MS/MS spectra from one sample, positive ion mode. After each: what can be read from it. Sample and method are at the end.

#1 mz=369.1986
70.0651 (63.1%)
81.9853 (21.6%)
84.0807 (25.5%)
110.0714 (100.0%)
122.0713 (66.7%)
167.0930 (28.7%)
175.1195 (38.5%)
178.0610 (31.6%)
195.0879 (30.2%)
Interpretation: C14H25N8O4+; most likely C14H24N8O4 as [M+H]+. No structure assigned. Likely class: Polypeptides. Elutes at 998 s. CE 50.
Candidates for C14H24N8O4 [M+H]+, with the chance of each: NCC(=O)NC(Cc1cnc[nH]1)C(=O)NC(CCCN=C(N)N)C(=O)O: 0.43; NC(N)=NCCCC(NC(=O)CNC(=O)C(N)Cc1cnc[nH]1)C(=O)O: 0.03; something else: 0.54
Peak assignments: 195.0879 C8H11N4O2+; 178.0610 C8H8N3O2+; 175.1195 C6H15N4O2+; 167.0930 C7H11N4O+; 122.0713 C6H8N3+; 110.0714 C5H8N3+; 84.0807 C5H10N+; 70.0651 C4H8N+

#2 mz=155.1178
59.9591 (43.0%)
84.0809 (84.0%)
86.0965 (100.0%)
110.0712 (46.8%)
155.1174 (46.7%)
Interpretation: The ion is C8H15N2O+. Elutes at 1044 s. CE 50.
Peak assignments: 155.1174 C8H15N2O+ precursor; 86.0965 C5H12N+ loss of C3H3NO; 84.0809 C5H10N+ loss of C3H5NO

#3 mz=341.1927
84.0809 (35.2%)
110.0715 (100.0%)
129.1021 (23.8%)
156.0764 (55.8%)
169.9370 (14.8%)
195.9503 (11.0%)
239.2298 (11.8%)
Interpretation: C14H25N6O4+; most likely C14H24N6O4 as [M+H]+. No structure assigned. Elutes at 1030 s. CE 50.
Peak assignments: 156.0764 C6H10N3O2+; 129.1021 C6H13N2O+; 110.0715 C5H8N3+; 84.0809 C5H10N+

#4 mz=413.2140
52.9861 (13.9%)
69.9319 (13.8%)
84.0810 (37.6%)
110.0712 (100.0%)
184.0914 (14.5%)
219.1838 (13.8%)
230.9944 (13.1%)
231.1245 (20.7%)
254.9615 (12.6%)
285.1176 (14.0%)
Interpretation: C17H29N6O6+; most likely C17H28N6O6 as [M+H]+. No structure assigned. Likely class: Polypeptides. Elutes at 1043 s. CE 50.
Candidates for C17H28N6O6 [M+H]+, with the chance of each: NCCCCC(N)C(=O)NC(Cc1cnc[nH]1)C(=O)NC(CCC(=O)O)C(=O)O: 0.46; something else: 0.54
Peak assignments: 231.1245 C12H15N4O+; 110.0712 C5H8N3+; 84.0810 C5H10N+

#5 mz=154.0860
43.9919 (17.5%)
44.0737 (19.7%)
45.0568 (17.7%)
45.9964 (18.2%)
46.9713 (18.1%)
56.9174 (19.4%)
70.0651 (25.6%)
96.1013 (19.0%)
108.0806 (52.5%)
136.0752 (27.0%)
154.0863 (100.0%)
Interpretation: The ion is C8H12NO2+. Elutes at 1022 s. CE 50.
Candidates for C8H11NO2 [M+H]+, with the chance of each: C=C1C(=O)N2CCCC2C1O: 0.11; 2,6-dimethyl-1,2-dihydropyridine-5-carboxylic acid, CC1=C(C(=O)O)C=CC(C)N1: 0.04; something else: 0.85
Peak assignments: 154.0863 C8H12NO2+ precursor; 136.0752 C8H10NO+ loss of H2O; 108.0806 C7H10N+ loss of CH2O2; 70.0651 C4H8N+ loss of C4H4O2

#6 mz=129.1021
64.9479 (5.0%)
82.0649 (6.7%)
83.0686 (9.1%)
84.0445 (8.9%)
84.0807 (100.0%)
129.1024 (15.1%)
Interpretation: The ion is C6H13N2O+. Possibly formed in the source. Elutes at 997 s. CE 50.
Peak assignments: 129.1024 C6H13N2O+ precursor; 84.0807 C5H10N+ loss of CH3NO; 84.0445 C4H6NO+ loss of C2H7N; 82.0649 C5H8N+ loss of CH5NO

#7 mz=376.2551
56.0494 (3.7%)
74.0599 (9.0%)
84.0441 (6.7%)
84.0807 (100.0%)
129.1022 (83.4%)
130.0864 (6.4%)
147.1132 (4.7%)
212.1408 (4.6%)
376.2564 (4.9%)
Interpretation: C16H34N5O5+; most likely C16H33N5O5 as [M+H]+. No structure assigned. Likely class: Polypeptides. Elutes at 1039 s. CE 50.
Candidates for C16H33N5O5 [M+H]+, with the chance of each: lysylthreonyllysine, CC(O)C(NC(=O)C(N)CCCCN)C(=O)NC(CCCCN)C(=O)O: 0.21; threonyllysyllysine, CC(O)C(N)C(=O)NC(CCCCN)C(=O)NC(CCCCN)C(=O)O: 0.06; something else: 0.73
Peak assignments: 376.2564 C16H34N5O5+ precursor; 147.1132 C6H15N2O2+; 130.0864 C6H12NO2+; 129.1022 C6H13N2O+; 84.0807 C5H10N+; 84.0441 C4H6NO+; 74.0599 C3H8NO+

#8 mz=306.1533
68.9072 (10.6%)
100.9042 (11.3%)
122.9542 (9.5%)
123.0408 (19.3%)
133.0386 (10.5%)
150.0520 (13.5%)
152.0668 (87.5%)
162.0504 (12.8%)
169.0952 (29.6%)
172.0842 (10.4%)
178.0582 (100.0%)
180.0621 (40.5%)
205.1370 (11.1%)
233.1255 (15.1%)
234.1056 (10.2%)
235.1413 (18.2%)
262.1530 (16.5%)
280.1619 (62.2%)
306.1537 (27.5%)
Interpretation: C12H21N5NaO3+; most likely C12H21N5O3 as [M+Na]+. No structure assigned. Likely class: Carboxylic acids and derivatives. Elutes at 1020 s. CE 50.
Candidates for C12H21N5O3 [M+Na]+, with the chance of each: lysylhistidine, NCCCCC(N)C(=O)NC(Cc1cnc[nH]1)C(=O)O: 0.28; Histidinyl-Lysine, NCCCCC(NC(=O)C(N)Cc1c[nH]cn1)C(=O)O: 0.06; something else: 0.66
Peak assignments: 306.1537 C12H21N5NaO3+ precursor; 235.1413 C11H20N2NaO2+ loss of CHN3O; 233.1255 C11H18N2NaO2+ loss of CH3N3O; 180.0621 C7H11NNaO3+; 178.0582 C6H9N3NaO2+; 172.0842 C8H11N3Na+; 169.0952 C6H14N2NaO2+; 162.0504 C5H7N4NaO+•; 150.0520 C6H9NNaO2+; 123.0408 C5H8NaO2+

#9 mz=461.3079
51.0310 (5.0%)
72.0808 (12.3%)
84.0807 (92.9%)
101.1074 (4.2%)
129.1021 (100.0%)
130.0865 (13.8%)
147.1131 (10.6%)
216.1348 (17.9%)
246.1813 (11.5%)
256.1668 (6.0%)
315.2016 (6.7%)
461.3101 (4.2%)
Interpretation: C20H41N6O6+; most likely C20H40N6O6 as [M+H]+. No structure assigned. Likely class: Polypeptides. Elutes at 977 s. CE 50.
Candidates for C20H40N6O6 [M+H]+, with the chance of each: CC(C)C(NC(=O)C(CCCCN)NC(=O)C(N)CO)C(=O)NC(CCCCN)C(=O)O (in silico): 0.19; something else: 0.81
Peak assignments: 461.3101 C20H41N6O6+ precursor; 315.2016 C14H27N4O4+; 246.1813 C11H24N3O3+; 216.1348 C9H18N3O3+; 147.1131 C6H15N2O2+; 130.0865 C6H12NO2+; 129.1021 C6H13N2O+; 101.1074 C5H13N2+; 84.0807 C5H10N+; 72.0808 C4H10N+

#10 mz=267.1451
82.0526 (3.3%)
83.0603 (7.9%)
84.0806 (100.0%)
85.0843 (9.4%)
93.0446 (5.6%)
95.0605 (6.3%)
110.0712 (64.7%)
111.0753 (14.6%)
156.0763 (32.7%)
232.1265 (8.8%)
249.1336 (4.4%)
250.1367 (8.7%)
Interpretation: C12H19N4O3+; most likely C12H18N4O3 as [M+H]+. No structure assigned. Likely class: Carboxylic acids and derivatives. Elutes at 1022 s. CE 50.
Candidates for C12H18N4O3 [M+H]+, with the chance of each: O=C(O)C(Cc1cnc[nH]1)NC(=O)C1CCCCN1 (in silico): 0.19; something else: 0.81
Peak assignments: 249.1336 C12H17N4O2+ loss of H2O; 156.0763 C6H10N3O2+; 110.0712 C5H8N3+; 95.0605 C5H7N2+; 93.0446 C5H5N2+; 84.0806 C5H10N+; 83.0603 C4H7N2+

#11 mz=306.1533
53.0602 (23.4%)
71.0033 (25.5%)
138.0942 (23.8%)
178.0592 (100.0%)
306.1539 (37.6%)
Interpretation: C12H21N5NaO3+; most likely C12H21N5O3 as [M+Na]+. No structure assigned. Another ion of the same compound would help confirm this. Elutes at 995 s. CE 50.
Peak assignments: 306.1539 C12H21N5NaO3+ precursor; 178.0592 C6H9N3NaO2+

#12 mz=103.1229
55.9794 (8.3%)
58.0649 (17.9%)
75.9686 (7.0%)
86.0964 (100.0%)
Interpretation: C5H15N2+; most likely C5H14N2 as [M+H]+. No structure assigned. Likely class: Organonitrogen compounds. Elutes at 1015 s. CE 50.
Candidates for C5H14N2 [M+H]+, with the chance of each: Cadaverine, NCCCCCN: 0.37; Dimethylaminopropylamine, CN(C)CCCN: 0.07; something else: 0.56
Peak assignments: 86.0964 C5H12N+ loss of NH3; 58.0649 C3H8N+ loss of C2H7N

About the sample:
Mass spectrometer: Thermo Orbitrap Exploris 240
Run type: pooled QC
Run details: material: Bacterial cells
Dataset: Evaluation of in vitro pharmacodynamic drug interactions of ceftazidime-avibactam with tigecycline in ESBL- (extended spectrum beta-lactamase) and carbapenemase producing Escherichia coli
